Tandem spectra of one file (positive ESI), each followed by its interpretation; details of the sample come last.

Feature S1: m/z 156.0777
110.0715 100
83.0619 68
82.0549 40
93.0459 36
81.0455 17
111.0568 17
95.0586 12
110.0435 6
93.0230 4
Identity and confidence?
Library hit: histidine; C6H9N3O2; [M+H]+; NC(Cc1cnc[nH]1)C(=O)O. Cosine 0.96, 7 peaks. tR 0.2 min.
Peak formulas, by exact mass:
  111.0568 = C5H7N2O+ (loss of CH3NO)
  110.0715 = C5H8N3+ histidine immonium
  93.0459 = C5H5N2+ (loss of CH5NO2)
  83.0619 = C4H7N2+ from *Cc1cnc[nH]1
  81.0455 = C4H5N2+ from *Cc1cnc[nH]1

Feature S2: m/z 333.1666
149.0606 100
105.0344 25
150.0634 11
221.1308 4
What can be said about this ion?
The ion is C14H25N2O7+. This ion alone may not settle the call. tR 0.7 min.
Peak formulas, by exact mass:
  221.1308 = C12H17N2O2+
  149.0606 = C9H9O2+
  105.0344 = C7H5O+

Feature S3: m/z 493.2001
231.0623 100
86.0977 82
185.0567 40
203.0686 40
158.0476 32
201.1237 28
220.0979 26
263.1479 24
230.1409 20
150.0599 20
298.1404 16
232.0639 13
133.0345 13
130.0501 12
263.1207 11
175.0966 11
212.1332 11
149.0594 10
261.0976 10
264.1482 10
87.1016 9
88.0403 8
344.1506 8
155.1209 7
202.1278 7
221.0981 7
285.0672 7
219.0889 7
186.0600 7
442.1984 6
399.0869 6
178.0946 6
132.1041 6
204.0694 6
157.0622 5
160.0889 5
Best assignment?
C19H33N4O9S+; most likely C19H32N4O9S as [M+H]+. No structure assigned. tR 2.6 min.
Peak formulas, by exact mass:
  264.1482 = C17H18N3+
  230.1409 = C11H20NO4+
  220.0979 = C12H14NO3+
  201.1237 = C9H17N2O3+
  185.0567 = C7H9N2O4+
  157.0622 = C6H9N2O3+
  150.0599 = C5H12NO2S+
  149.0594 = C9H9O2+
  130.0501 = C5H8NO3+
  88.0403 = C3H6NO2+
  86.0977 = C5H12N+
Ranked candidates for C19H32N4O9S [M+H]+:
  7% CSCCC(NC(=O)C(CC(C)C)NC(=O)C(CC(=O)O)NC(=O)C(N)CC(=O)O)C(=O)O (in silico)
  5% CCC(C)C(NC(=O)C(CC(=O)O)NC(=O)C(N)CC(=O)O)C(=O)NC(CCSC)C(=O)O (in silico)
  88% other

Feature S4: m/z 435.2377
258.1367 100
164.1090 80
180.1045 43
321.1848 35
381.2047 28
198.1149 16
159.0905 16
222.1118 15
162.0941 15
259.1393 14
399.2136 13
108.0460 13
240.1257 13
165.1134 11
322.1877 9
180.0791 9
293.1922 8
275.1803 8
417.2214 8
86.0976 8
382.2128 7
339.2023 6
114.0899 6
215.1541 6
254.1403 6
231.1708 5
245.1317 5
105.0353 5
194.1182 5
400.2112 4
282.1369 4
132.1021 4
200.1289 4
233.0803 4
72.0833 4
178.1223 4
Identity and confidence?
C19H35N2O9+; most likely C19H34N2O9 as [M+H]+. No structure assigned. tR 2.9 min.
Peak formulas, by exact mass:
  417.2214 = C19H33N2O8+ (loss of H2O)
  399.2136 = C19H31N2O7+ (loss of 2 H2O)
  381.2047 = C19H29N2O6+ (loss of 3 H2O)
  339.2023 = C15H31O8+ (loss of C4H4N2O)
  321.1848 = C17H25N2O4+
  258.1367 = C12H20NO5+
  254.1403 = C13H20NO4+
  240.1257 = C12H18NO4+
  233.0803 = C13H13O4+
  231.1708 = C11H23N2O3+
  222.1118 = C12H16NO3+
  215.1541 = C14H19N2+
  200.1289 = C10H18NO3+
  194.1182 = C11H16NO2+
  178.1223 = C11H16NO+
  164.1090 = C10H14NO+
  159.0905 = C10H11N2+
  132.1021 = C6H14NO2+
  114.0899 = C6H12NO+
  108.0460 = C6H6NO+
  105.0353 = C7H5O+
  86.0976 = C5H12N+

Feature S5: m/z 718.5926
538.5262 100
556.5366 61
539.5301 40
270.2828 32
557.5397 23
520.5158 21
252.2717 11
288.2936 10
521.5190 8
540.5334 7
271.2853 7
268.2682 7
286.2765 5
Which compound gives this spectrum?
C40H80NO9+; most likely C40H79NO9 as [M+H]+. No structure assigned. tR 9.5 min.
Peak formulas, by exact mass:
  556.5366 = C34H70NO4+
  538.5262 = C34H68NO3+
  520.5158 = C34H66NO2+
  288.2936 = C17H38NO2+
  286.2765 = C17H36NO2+
  270.2828 = C17H36NO+
  252.2717 = C17H34N+

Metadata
Sample origin: Homo sapiens
Instrument: maXis
Preparation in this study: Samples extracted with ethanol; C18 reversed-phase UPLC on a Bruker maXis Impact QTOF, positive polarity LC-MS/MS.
Material: feces
Clinical group: healthy late preterm infant
Method: C18 RP-UPLC maXis Impact positive mode
Accession: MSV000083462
